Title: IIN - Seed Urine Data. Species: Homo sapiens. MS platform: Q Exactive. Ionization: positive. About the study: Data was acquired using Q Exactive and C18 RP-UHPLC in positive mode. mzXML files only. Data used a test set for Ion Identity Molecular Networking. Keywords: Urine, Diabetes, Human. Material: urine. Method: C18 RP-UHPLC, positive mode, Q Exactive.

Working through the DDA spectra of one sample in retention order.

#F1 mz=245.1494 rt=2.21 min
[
> (71.086,10) [C5H11+ (piece *CCCCC)]
> (83.060,12) [C4H7N2+ (loss of C7H14O4)]
> (84.044,24) [C4H6NO+ (loss of C7H15NO3)]
> (99.080,7) [C6H11O+ (piece *C(=O)CCCCC)]
> (101.071,7) [C4H9N2O+ (loss of C7H12O3)]
> (116.107,13) [C6H14NO+ (piece *NC(=O)CCCCC)]
> (129.066,32) [C5H9N2O2+ (loss of C6H12O2)]
> (130.050,100) [C5H8NO3+ (piece *C(CCC(N)=O)C(=O)O)]
> (147.076,29) [C5H11N2O3+ (piece *NC(CCC(N)=O)C(=O)O)]
> (210.149,9)
]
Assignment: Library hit: CCCCCC(=O)NC(CCC(N)=O)C(=O)O; C11H20N2O4; [M+H]+.

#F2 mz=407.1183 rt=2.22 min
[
> (85.028,21) [C4H5O2+]
> (105.018,4) [C3H5O4+]
> (129.018,8) [C5H5O4+]
> (133.049,13) [C5H9O4+]
> (139.002,20)
> (141.018,12) [C6H5O4+]
> (157.013,18) [C6H5O5+]
> (157.050,100) [C7H9O4+]
> (167.034,12) [C8H7O4+]
> (185.044,26) [C8H9O5+]
> (195.138,5) [C12H19O2+]
> (203.091,5) [C9H15O5+]
> (213.075,8) [C10H13O5+ (loss of C6H10O7)]
> (223.060,4) [C11H11O5+ (loss of C5H12O7)]
> (305.011,6)
]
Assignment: Tentative composition C16H23O12+.

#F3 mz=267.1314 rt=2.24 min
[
> (61.040,4)
> (84.044,8) [C4H6NO+ (loss of C7H14NNaO3)]
> (85.028,11) [C4H5O2+ (loss of C7H15N2NaO2)]
> (91.054,7) [C7H7+ (loss of C4H13N2NaO4)]
> (102.055,4) [C4H8NO2+ (loss of C7H12NNaO2)]
> (107.049,3) [C7H7O+ (loss of C4H13N2NaO3)]
> (121.065,4) [C8H9O+ (loss of C3H11N2NaO3)]
> (123.053,3) [C4H8N2NaO+ (loss of C7H12O3)]
> (130.050,16) [C5H8NO3+ (loss of C6H12NNaO)]
> (130.065,9) [C9H8N+ (loss of C2H12NNaO4)]
> (131.053,3)
> (134.096,8) [C9H12N+ (loss of C2H8NNaO4)]
> (136.076,5) [C8H10NO+ (loss of C3H10NNaO3)]
> (148.060,4) [C5H10NO4+ (loss of C6H10NNa)]
> (151.048,13) [C5H8N2NaO2+ (loss of C6H12O2)]
> (152.032,12) [C5H7NNaO3+ (loss of C6H13NO)]
> (162.091,5) [C10H12NO+ (loss of CH8NNaO3)]
> (169.058,17) [C5H10N2NaO3+ (loss of C6H10O)]
> (178.032,4)
> (197.129,3) [C10H17N2O2+ (loss of CH3NaO2)]
> (250.105,13) [C11H17NNaO4+ (loss of NH3)]
> (267.132,100) [C11H20N2NaO4+ precursor]
]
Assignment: Likely formula C11H20N2O4 ([M+Na]+, ion C11H20N2NaO4+). Likely class: Carboxylic acids and derivatives.
Possible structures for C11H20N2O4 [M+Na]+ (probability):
11% hexanoylglutamine, CCCCCC(=O)NC(CCC(N)=O)C(=O)O
5% isocaproylglutamine, CC(C)CCC(=O)NC(CCC(N)=O)C(=O)O
84% not listed

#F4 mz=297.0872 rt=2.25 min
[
> (61.040,21)
> (84.081,2) [C5H10N+]
> (108.081,2) [C7H10N+ (loss of C4H8NNaO4S)]
> (114.066,2)
> (130.065,3) [C9H8N+ (loss of C2H10NNaO4S)]
> (135.044,2) [C8H7O2+ (loss of C3H11N2NaO2S)]
> (136.062,2)
> (138.053,3) [C5H9NNaO2+ (loss of C6H9NO2S)]
> (200.035,34) [C6H11NNaO3S+ (loss of C5H7NO)]
> (297.087,100) [C11H18N2NaO4S+ precursor]
]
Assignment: Likely formula C11H18N2O4S ([M+Na]+, ion C11H18N2NaO4S+). Likely class: Carboxylic acids and derivatives. This ion alone may not settle the call.

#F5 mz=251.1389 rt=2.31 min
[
> (80.050,8) [C5H6N+ (loss of C8H13NO3)]
> (82.065,8) [C5H8N+ (loss of C8H11NO3)]
> (84.081,39) [C5H10N+ (loss of C8H9NO3)]
> (94.065,24) [C6H8N+ (loss of C7H11NO3)]
> (98.096,6) [C6H12N+ (loss of C7H7NO3)]
> (120.081,21) [C8H10N+ (loss of C5H9NO3)]
> (126.091,6) [C7H12NO+ (loss of C6H7NO2)]
> (130.086,13) [C6H12NO2+ (loss of C7H7NO)]
> (133.089,5)
> (134.096,29) [C9H12N+ (loss of C4H7NO3)]
> (146.096,35) [C10H12N+ (loss of C3H7NO3)]
> (148.112,100) [C10H14N+ (loss of C3H5NO3)]
> (149.116,5)
> (163.123,9) [C10H15N2+ (loss of C3H4O3)]
> (164.107,5) [C10H14NO+ (loss of C3H5NO2)]
> (165.139,6) [C10H17N2+ (loss of C3H2O3)]
> (177.055,12) [C10H9O3+ (loss of C3H10N2)]
> (192.102,66) [C11H14NO2+ (loss of C2H5NO)]
> (209.131,6)
> (229.038,7)
> (234.057,6)
> (251.139,74) [C13H19N2O3+ precursor]
]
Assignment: Composition C13H19N2O3+; not identified further.

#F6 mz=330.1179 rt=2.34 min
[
> (60.081,13) [C3H10N+]
> (85.028,52) [C4H5O2+]
> (95.086,9) [C7H11+]
> (100.076,5) [C5H10NO+]
> (105.070,6) [C8H9+]
> (123.080,34) [C8H11O+]
> (144.102,5) [C7H14NO2+ (loss of C7H6O6)]
> (151.075,35) [C9H11O2+ (loss of C5H9NO6)]
> (154.086,100) [C8H12NO2+ (loss of C6H8O6)]
> (155.090,4)
> (169.086,7) [C9H13O3+ (loss of C5H7NO5)]
> (169.134,4)
> (225.112,5) [C12H17O4+ (loss of C2H3NO4)]
> (229.038,4)
> (253.107,6) [C13H17O5+ (loss of CH3NO3)]
]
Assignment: Tentative composition C14H20NO8+.

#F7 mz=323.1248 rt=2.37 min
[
> (70.029,13) [C3H4NO+]
> (75.027,10)
> (85.029,5) [C4H5O2+]
> (88.039,16) [C3H6NO2+]
> (120.081,100) [C8H10N+]
> (121.084,4)
> (130.050,10) [C5H8NO3+ (loss of C10H11NO3)]
> (158.045,11) [C6H8NO4+ (loss of C9H11NO2)]
> (166.086,34) [C9H12NO2+ (loss of C6H7NO4)]
> (192.051,11) [C6H10NO6+ (loss of C9H9N)]
> (235.109,7)
]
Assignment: Likely formula C15H18N2O6 ([M+H]+, ion C15H19N2O6+). Likely class: Carboxylic acids and derivatives.
Possible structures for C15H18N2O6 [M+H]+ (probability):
21% CC(=O)NC(CC(=O)O)C(=O)NC(Cc1ccccc1)C(=O)O (in silico)
79% not listed

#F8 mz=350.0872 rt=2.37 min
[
> (69.034,4) [C4H5O+]
> (85.029,5) [C4H5O2+]
> (130.065,8) [C9H8N+]
> (141.091,7)
> (146.060,38) [C9H8NO+]
> (174.055,100) [C10H8NO2+ (loss of C6H8O6)]
> (175.059,7)
> (332.076,13) [C16H14NO7+ (loss of H2O)]
> (350.088,12) [C16H16NO8+ precursor]
]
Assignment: Likely formula C16H15NO8 ([M+H]+, ion C16H16NO8+).

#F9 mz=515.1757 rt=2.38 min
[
> (125.060,13) [C7H9O2+]
> (153.055,100) [C8H9O3+]
> (211.097,83) [C11H15O4+]
> (212.100,5)
]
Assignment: Composition C23H31O13+; not identified further. This ion alone may not settle the call.

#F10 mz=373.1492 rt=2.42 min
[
> (73.029,7) [C3H5O2+]
> (85.028,8) [C4H5O2+]
> (89.060,9) [C4H9O2+]
> (99.044,47) [C5H7O2+]
> (100.047,4)
> (107.086,10) [C8H11+]
> (117.055,5) [C5H9O3+]
> (133.101,7) [C10H13+]
> (135.117,22) [C10H15+]
> (141.018,12) [C6H5O4+]
> (161.096,9) [C11H13O+]
> (179.107,36) [C11H15O2+ (loss of C6H10O7)]
> (197.117,100) [C11H17O3+ (loss of C6H8O6)]
> (197.165,18)
> (198.121,6)
]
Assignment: Likely formula C17H24O9 ([M+H]+, ion C17H25O9+).
Possible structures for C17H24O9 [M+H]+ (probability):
18% CC1(C)CC(OC2OC(C(=O)O)C(O)C(O)C2O)CC2(C)OC(=O)C=C12 (in silico)
82% not listed

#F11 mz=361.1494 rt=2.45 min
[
> (75.044,5) [C3H7O2+]
> (85.028,7) [C4H5O2+]
> (93.070,13) [C7H9+]
> (107.086,5) [C8H11+]
> (109.065,10) [C7H9O+]
> (111.080,11) [C7H11O+]
> (121.101,15) [C9H13+]
> (131.085,6) [C10H11+]
> (149.096,23) [C10H13O+]
> (167.107,100) [C10H15O2+ (loss of C6H10O7)]
> (168.110,5)
> (185.117,28) [C10H17O3+ (loss of C6H8O6)]
> (259.085,5)
]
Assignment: Composition C16H25O9+; not identified further.

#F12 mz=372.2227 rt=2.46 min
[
> (73.029,10) [C3H5O2+]
> (89.060,10) [C4H9O2+]
> (99.044,100) [C5H7O2+]
> (117.055,11) [C5H9O3+]
> (133.086,5) [C6H13O3+]
> (161.081,7) [C7H13O4+]
> (197.116,10) [C11H17O3+ (loss of C4H17NO6)]
]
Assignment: Likely formula C15H30O9 ([M+NH4]+, ion C15H34NO9+). Likely class: Carboxylic acids and derivatives.
Possible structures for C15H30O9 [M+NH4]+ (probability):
30% O=C(O)CCOCCOCCOCCOCCOCCOCCO
8% O=C(CCOCCOCCOCCO)OCCOCCOCCO (in silico)
62% not listed

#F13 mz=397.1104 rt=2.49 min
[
> (93.070,6) [C7H9+]
> (121.101,14) [C9H13+]
> (125.096,5) [C8H13O+]
> (143.107,9) [C8H15O2+]
> (149.096,5) [C10H13O+]
> (167.107,27) [C10H15O2+]
> (168.110,4)
> (185.117,5) [C10H17O3+]
> (221.079,100) [C10H14NaO4+ (loss of C6H8O6)]
> (222.082,6)
> (397.110,11) [C16H22NaO10+ precursor]
]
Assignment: Likely formula C16H22O10 ([M+Na]+, ion C16H22NaO10+).

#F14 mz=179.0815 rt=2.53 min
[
> (105.033,81) [C7H5O+ (loss of C2H6N2O)]
> (133.076,44) [C8H9N2+ (loss of CH2O2)]
> (134.084,11) [C8H10N2+•]
> (161.071,24) [C9H9N2O+ (loss of H2O)]
> (179.081,100) [C9H11N2O2+ precursor]
]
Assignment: Composition C9H11N2O2+; not identified further.

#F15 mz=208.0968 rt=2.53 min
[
> (55.055,7) [C4H7+ (loss of C7H7NO3)]
> (90.055,94) [C3H8NO2+ (loss of C8H6O)]
> (91.054,100) [C7H7+ (loss of C4H7NO3)]
> (101.060,10) [C5H9O2+ (loss of C6H5NO)]
> (108.044,16) [C6H6NO+ (loss of C5H8O2)]
> (120.081,9) [C8H10N+ (loss of C3H4O3)]
> (122.060,6) [C7H8NO+ (loss of C4H6O2)]
> (162.091,7) [C10H12NO+ (loss of CH2O2)]
> (180.102,8) [C10H14NO2+ (loss of CO)]
> (190.107,4)
> (208.095,5) [C11H14NO3+ precursor]
]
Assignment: Likely formula C11H13NO3 ([M+H]+, ion C11H14NO3+).
Possible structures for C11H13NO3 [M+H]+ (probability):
10% phenylacetylalanine, CC(NC(=O)Cc1ccccc1)C(=O)O
3% Phenylacetylglycine methyl ester, COC(=O)CNC(=O)Cc1ccccc1
87% not listed

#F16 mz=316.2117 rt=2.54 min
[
> (60.081,10) [C3H10N+]
> (85.029,31) [C4H5O2+]
> (109.101,100) [C8H13+]
> (110.105,5)
> (137.096,10) [C9H13O+ (loss of C7H17NO4)]
> (155.107,8) [C9H15O2+ (loss of C7H15NO3)]
> (173.117,13) [C9H17O3+ (loss of C7H13NO2)]
> (257.138,4) [C13H21O5+ (loss of C3H9N)]
> (316.212,56) [C16H30NO5+ precursor]
]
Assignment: Composition C16H30NO5+; not identified further.

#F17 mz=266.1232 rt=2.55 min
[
> (105.018,4) [C3H5O4+ (loss of C7H15NO3)]
> (129.018,8) [C5H5O4+ (loss of C5H15NO3)]
> (130.050,5)
> (133.050,11) [C5H9O4+ (loss of C5H11NO3)]
> (137.096,6) [C9H13O+ (loss of CH7NO6)]
> (139.003,29)
> (157.013,32)
> (157.050,100) [C7H9O4+ (loss of C3H11NO3)]
> (158.053,4)
> (162.091,4)
> (175.060,6) [C7H11O5+ (loss of C3H9NO2)]
> (185.044,42) [C8H9O5+ (loss of C2H11NO2)]
> (203.055,9) [C8H11O6+ (loss of C2H9NO)]
> (203.091,11) [C9H15O5+ (loss of CH5NO2)]
]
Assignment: Likely formula C10H16O7 ([M+NH4]+, ion C10H20NO7+). Likely class: Carboxylic acids and derivatives.
Possible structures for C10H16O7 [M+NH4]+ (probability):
24% CCOC(=O)CC(O)(CC(=O)OCC)C(=O)O
18% 5-ethoxy-3-ethoxycarbonyl-3-hydroxy-5-oxopentanoic acid, CCOC(=O)CC(O)(CC(=O)O)C(=O)OCC
4% 2-ethoxy-3-(2-ethoxy-2-oxoethyl)butanedioic acid, CCOC(=O)CC(C(=O)O)C(OCC)C(=O)O
3% 2-ethoxy-2-(2-ethoxy-2-oxoethyl)butanedioic acid, CCOC(=O)CC(CC(=O)O)(OCC)C(=O)O
51% not listed

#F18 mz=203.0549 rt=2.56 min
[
> (68.997,13) [C3HO2+ (loss of C5H10O4)]
> (105.018,18) [C3H5O4+ (loss of C5H6O2)]
> (111.008,32) [C5H3O3+ (loss of C3H8O3)]
> (129.018,24) [C5H5O4+ (loss of C3H6O2)]
> (133.050,42) [C5H9O4+ (loss of C3H2O2)]
> (139.003,100)
> (157.013,49) [C6H5O5+ (loss of C2H6O)]
> (157.050,43) [C7H9O4+ (loss of CH2O2)]
> (185.044,4) [C8H9O5+ (loss of H2O)]
]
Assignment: Composition C8H11O6+; not identified further.

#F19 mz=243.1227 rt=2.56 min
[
> (69.070,54) [C5H9+ (loss of C7H10O5)]
> (79.054,17) [C6H7+ (loss of C6H12O5)]
> (97.065,22) [C6H9O+ (loss of C6H10O4)]
> (109.028,30) [C6H5O2+ (loss of C6H14O3)]
> (119.086,44) [C9H11+ (loss of C3H8O5)]
> (125.060,100) [C7H9O2+ (loss of C5H10O3)]
> (133.101,24) [C10H13+ (loss of C2H6O5)]
> (141.102,29)
> (143.070,72) [C7H11O3+ (loss of C5H8O2)]
> (147.080,19) [C10H11O+ (loss of C2H8O4)]
> (160.112,18)
> (161.096,59) [C11H13O+ (loss of CH6O4)]
> (165.091,39) [C10H13O2+ (loss of C2H6O3)]
> (179.107,29) [C11H15O2+ (loss of CH2O2 + H2O)]
> (183.101,29) [C10H15O3+ (loss of C2H4O2)]
> (187.123,51)
> (189.091,35) [C12H13O2+ (loss of 3 H2O)]
> (207.102,35) [C12H15O3+ (loss of 2 H2O)]
> (215.118,33)
> (225.112,81) [C12H17O4+ (loss of H2O)]
> (225.160,24)
> (243.119,23)
]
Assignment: Composition C12H19O5+; not identified further.

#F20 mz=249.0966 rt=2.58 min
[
> (105.018,10) [C3H5O4+ (loss of C7H12O3)]
> (111.008,10) [C5H3O3+ (loss of C5H14O4)]
> (115.039,4) [C5H7O3+ (loss of C5H10O4)]
> (129.018,14) [C5H5O4+ (loss of C5H12O3)]
> (133.050,22) [C5H9O4+ (loss of C5H8O3)]
> (139.003,66)
> (157.013,42)
> (157.050,100) [C7H9O4+ (loss of C3H8O3)]
> (185.044,34) [C8H9O5+ (loss of C2H8O2)]
]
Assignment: Likely formula C10H16O7 ([M+H]+, ion C10H17O7+). Likely class: Carboxylic acids and derivatives.
Possible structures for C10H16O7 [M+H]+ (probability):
30% 5-ethoxy-3-ethoxycarbonyl-3-hydroxy-5-oxopentanoic acid, CCOC(=O)CC(O)(CC(=O)O)C(=O)OCC
29% CCOC(=O)CC(O)(CC(=O)OCC)C(=O)O
5% 2-ethoxy-2-(2-ethoxy-2-oxoethyl)butanedioic acid, CCOC(=O)CC(CC(=O)O)(OCC)C(=O)O
36% not listed

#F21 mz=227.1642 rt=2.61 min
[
> (93.070,19) [C7H9+ (loss of C6H14O3)]
> (95.086,16) [C7H11+ (loss of C6H12O3)]
> (107.085,37) [C8H11+ (loss of C5H12O3)]
> (109.101,20) [C8H13+ (loss of C5H10O3)]
> (114.066,18)
> (121.101,42) [C9H13+ (loss of C4H10O3)]
> (127.112,22) [C8H15O+ (loss of C5H8O2)]
> (131.086,20) [C10H11+ (loss of C3H12O3)]
> (133.101,22) [C10H13+ (loss of C3H10O3)]
> (137.132,16) [C10H17+ (loss of C3H6O3)]
> (145.101,25) [C11H13+ (loss of C2H10O3)]
> (149.096,100) [C10H13O+ (loss of C3H10O2)]
> (149.133,19) [C11H17+ (loss of C2H6O3)]
> (163.003,29)
> (163.112,20) [C11H15O+ (loss of C2H8O2)]
> (163.148,21) [C12H19+ (loss of CH2O2 + H2O)]
> (167.106,33) [C10H15O2+ (loss of C3H8O)]
> (173.132,30) [C13H17+ (loss of 3 H2O)]
> (180.102,37)
> (191.107,38)
> (191.143,35) [C13H19O+ (loss of 2 H2O)]
> (209.153,17) [C13H21O2+ (loss of H2O)]
]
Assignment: Likely formula C13H22O3 ([M+H]+, ion C13H23O3+).

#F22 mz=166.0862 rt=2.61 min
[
> (79.054,6) [C6H7+ (loss of C3H5NO2)]
> (84.960,21)
> (91.054,4) [C7H7+ (loss of C2H5NO2)]
> (93.070,9) [C7H9+ (loss of C2H3NO2)]
> (102.970,5)
> (107.049,6) [C7H7O+ (loss of C2H5NO)]
> (107.085,12) [C8H11+ (loss of CHNO2)]
> (108.045,5) [C6H6NO+ (loss of C3H6O)]
> (119.086,9)
> (120.044,14) [C7H6NO+ (loss of C2H6O)]
> (120.081,100) [C8H10N+ (loss of CH2O2)]
> (121.101,8)
> (123.080,4) [C8H11O+ (loss of HNCO)]
> (124.051,12)
> (142.061,6)
> (147.044,5)
> (147.081,5)
> (148.039,7)
> (149.096,6)
> (166.086,11) [C9H12NO2+ precursor]
]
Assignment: Likely formula C9H11NO2 ([M+H]+, ion C9H12NO2+).
Possible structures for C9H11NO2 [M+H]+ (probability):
21% Phenylalanine, NC(Cc1ccccc1)C(=O)O
79% not listed

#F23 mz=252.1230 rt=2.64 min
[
> (61.040,4)
> (86.060,4)
> (87.044,6) [C4H7O2+ (loss of C9H11NO2)]
> (91.054,5)
> (120.081,100) [C8H10N+ (loss of C5H8O4)]
> (121.084,4)
> (146.060,5) [C9H8NO+ (loss of C4H10O3)]
> (166.086,35) [C9H12NO2+ (loss of C4H6O2)]
> (177.055,13)
> (189.094,6)
> (206.117,14) [C12H16NO2+ (loss of CH2O2)]
> (211.108,9)
> (252.121,6) [C13H18NO4+ precursor]
]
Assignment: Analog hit: 3-hydroxypentanoyl phenylalanine | CCC(O)CC(=O)NC(Cc1ccccc1)C(=O)O | [M+H]+ | delta -14.0157 | -CH2. 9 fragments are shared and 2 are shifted. That gives C13H17NO4 ([M+H]+). The scaffold is a hypothesis.

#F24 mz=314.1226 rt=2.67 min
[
> (69.034,6) [C4H5O+]
> (85.028,34) [C4H5O2+]
> (97.028,8) [C5H5O2+]
> (120.044,100) [C7H6NO+ (loss of C7H14O6)]
> (127.039,7) [C6H7O3+ (loss of C8H13NO4)]
> (134.060,6) [C8H8NO+ (loss of C6H12O6)]
> (152.071,47) [C8H10NO2+ (loss of C6H10O5)]
> (162.055,11) [C9H8NO2+ (loss of C5H12O5)]
> (194.081,4) [C10H12NO3+ (loss of C4H8O4)]
> (198.055,18) [C12H8NO2+ (loss of C2H12O5)]
> (230.081,4) [C13H12NO3+ (loss of CH8O4)]
> (278.101,6) [C14H16NO5+ (loss of 2 H2O)]
]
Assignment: Likely formula C14H19NO7 ([M+H]+, ion C14H20NO7+). Likely class: Benzene and substituted derivatives.
Possible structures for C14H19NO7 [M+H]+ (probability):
13% COC(=O)c1ccccc1NC1OC(CO)C(O)C(O)C1O (in silico)
87% not listed

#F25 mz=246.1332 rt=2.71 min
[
> (61.040,8)
> (70.065,8)
> (71.086,21) [C5H11+ (piece *CCCCC)]
> (84.044,46) [C4H6NO+ (loss of C7H14O4)]
> (84.960,14)
> (86.096,31) [C5H12N+ (loss of C6H8O5)]
> (87.044,16) [C4H7O2+ (loss of C7H13NO3)]
> (99.080,16) [C6H11O+ (piece *C(=O)CCCCC)]
> (102.055,31) [C4H8NO2+ (loss of C7H12O3)]
> (114.055,24) [C5H8NO2+ (loss of C6H12O3)]
> (115.039,12) [C5H7O3+ (loss of C6H13NO2)]
> (120.081,7)
> (130.050,100) [C5H8NO3+ (loss of C6H12O2)]
> (132.102,14) [C6H14NO2+ (loss of C5H6O3)]
> (135.007,7)
> (144.992,18)
> (148.060,75) [C5H10NO4+ (piece *NC(CCC(=O)O)C(=O)O)]
> (163.003,52)
> (182.117,27) [C10H16NO2+ (loss of CH2O2 + H2O)]
> (191.107,10)
> (228.123,8) [C11H18NO4+ (loss of H2O)]
> (246.133,8) [C11H20NO5+ precursor]
]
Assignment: [M+H]+, C11H19NO5, CCCCCC(=O)NC(CCC(=O)O)C(=O)O, Glu-C6:0 [level 2] No standard was run, so an isomer is possible.
